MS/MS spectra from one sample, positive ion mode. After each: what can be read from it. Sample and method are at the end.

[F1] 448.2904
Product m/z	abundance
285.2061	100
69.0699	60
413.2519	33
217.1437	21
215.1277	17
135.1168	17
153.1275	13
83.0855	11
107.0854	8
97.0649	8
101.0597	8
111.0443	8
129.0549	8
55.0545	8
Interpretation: C22H42NO8+; most likely C22H38O8 as [M+NH4]+. No structure assigned. Estimated probability 0.99. It comes off at 397 s.
Peak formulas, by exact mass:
  m/z 55.0545 C4H7+
  m/z 69.0699 C5H9+
  m/z 83.0855 C6H11+
  m/z 97.0649 C6H9O+
  m/z 101.0597 C5H9O2+
  m/z 107.0854 C8H11+
  m/z 111.0443 C6H7O2+
  m/z 129.0549 C6H9O3+
  m/z 135.1168 C10H15+
  m/z 153.1275 C10H17O+
  m/z 215.1277 C11H19O4+
  m/z 217.1437 C11H21O4+
  m/z 285.2061 C16H29O4+
  m/z 413.2519 C22H37O7+
Chance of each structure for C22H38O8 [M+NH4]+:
  0.20 CC(C)(COC(=O)CCCCCCCCCC(=O)O)COC(=O)CCCCC(=O)O (in silico)
  0.03 6-[10-(5-carboxypentanoyloxy)decoxy]-6-oxohexanoic acid, O=C(O)CCCCC(=O)OCCCCCCCCCCOC(=O)CCCCC(=O)O
  0.77 other

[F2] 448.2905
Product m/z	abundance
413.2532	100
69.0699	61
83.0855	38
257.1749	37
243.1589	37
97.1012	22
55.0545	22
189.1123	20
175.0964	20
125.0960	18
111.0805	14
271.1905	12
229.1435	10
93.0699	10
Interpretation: C22H42NO8+; most likely C22H38O8 as [M+NH4]+. No structure assigned. Likely class: Fatty Acyls. Estimated probability 0.98. It comes off at 394 s.
Peak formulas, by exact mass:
  m/z 55.0545 C4H7+
  m/z 69.0699 C5H9+
  m/z 83.0855 C6H11+
  m/z 93.0699 C7H9+
  m/z 97.1012 C7H13+
  m/z 111.0805 C7H11O+
  m/z 125.0960 C8H13O+
  m/z 175.0964 C8H15O4+
  m/z 189.1123 C9H17O4+
  m/z 229.1435 C12H21O4+
  m/z 243.1589 C13H23O4+
  m/z 257.1749 C14H25O4+
  m/z 271.1905 C15H27O4+
  m/z 413.2532 C22H37O7+
Chance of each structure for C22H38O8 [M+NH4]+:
  0.12 CC(C)(COC(=O)CCCCCCCC(=O)O)COC(=O)CCCCCCC(=O)O (in silico)
  0.04 9-[4-(8-carboxyoctanoyloxy)butoxy]-9-oxononanoic acid, O=C(O)CCCCCCCC(=O)OCCCCOC(=O)CCCCCCCC(=O)O
  0.84 other

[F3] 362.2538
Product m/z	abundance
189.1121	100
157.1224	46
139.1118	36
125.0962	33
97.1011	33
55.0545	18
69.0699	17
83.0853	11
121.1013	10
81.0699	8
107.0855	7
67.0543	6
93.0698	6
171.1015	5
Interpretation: C18H36NO6+; most likely C18H32O6 as [M+NH4]+. No structure assigned. Likely class: Fatty Acyls. Estimated probability 1.00. It comes off at 385 s.
Peak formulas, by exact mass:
  m/z 55.0545 C4H7+
  m/z 67.0543 C5H7+
  m/z 69.0699 C5H9+
  m/z 81.0699 C6H9+
  m/z 83.0853 C6H11+
  m/z 93.0698 C7H9+
  m/z 97.1011 C7H13+
  m/z 107.0855 C8H11+
  m/z 121.1013 C9H13+
  m/z 125.0962 C8H13O+
  m/z 139.1118 C9H15O+
  m/z 157.1224 C9H17O2+
  m/z 171.1015 C9H15O3+
  m/z 189.1121 C9H17O4+
Chance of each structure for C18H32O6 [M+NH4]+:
  0.10 O=C(O)CCCCCCCCOC(=O)CCCCCCCC(=O)O (in silico)
  0.90 other

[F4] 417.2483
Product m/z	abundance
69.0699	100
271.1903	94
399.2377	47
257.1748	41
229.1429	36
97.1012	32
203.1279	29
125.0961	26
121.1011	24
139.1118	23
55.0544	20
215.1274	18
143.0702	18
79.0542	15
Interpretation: C21H37O8+; most likely C21H36O8 as [M+H]+. No structure assigned. Estimated probability 0.79. It comes off at 381 s.
Peak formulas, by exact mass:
  m/z 55.0544 C4H7+
  m/z 69.0699 C5H9+
  m/z 79.0542 C6H7+
  m/z 97.1012 C7H13+
  m/z 121.1011 C9H13+
  m/z 125.0961 C8H13O+
  m/z 139.1118 C9H15O+
  m/z 143.0702 C7H11O3+
  m/z 203.1279 C10H19O4+
  m/z 215.1274 C11H19O4+
  m/z 229.1429 C12H21O4+
  m/z 257.1748 C14H25O4+
  m/z 271.1903 C15H27O4+
  m/z 399.2377 C21H35O7+
Chance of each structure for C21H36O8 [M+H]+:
  0.13 CC(C)(COC(=O)CCCCCCCCC(=O)O)COC(=O)CCCCC(=O)O (in silico)
  0.87 other

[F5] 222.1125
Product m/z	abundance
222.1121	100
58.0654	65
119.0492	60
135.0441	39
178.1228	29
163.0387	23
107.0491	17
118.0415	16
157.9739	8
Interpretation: The ion is C12H16NO3+. Estimated probability 1.00. It comes off at 396 s.
Peak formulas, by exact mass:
  m/z 58.0654 C3H8N+
  m/z 107.0491 C7H7O+
  m/z 118.0415 C8H6O+•
  m/z 119.0492 C8H7O+
  m/z 135.0441 C8H7O2+
  m/z 163.0387 C9H7O3+
  m/z 178.1228 C11H16NO+
  m/z 222.1121 precursor

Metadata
Organism or sample type: Mus musculus
Acquired on: Q Exactive
Preparation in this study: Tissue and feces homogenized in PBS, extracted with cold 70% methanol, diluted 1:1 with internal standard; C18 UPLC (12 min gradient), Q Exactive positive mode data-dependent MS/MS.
Extract: 70% methanol
Material: blood serum
Data set: BAAT knockout mouse metabolome
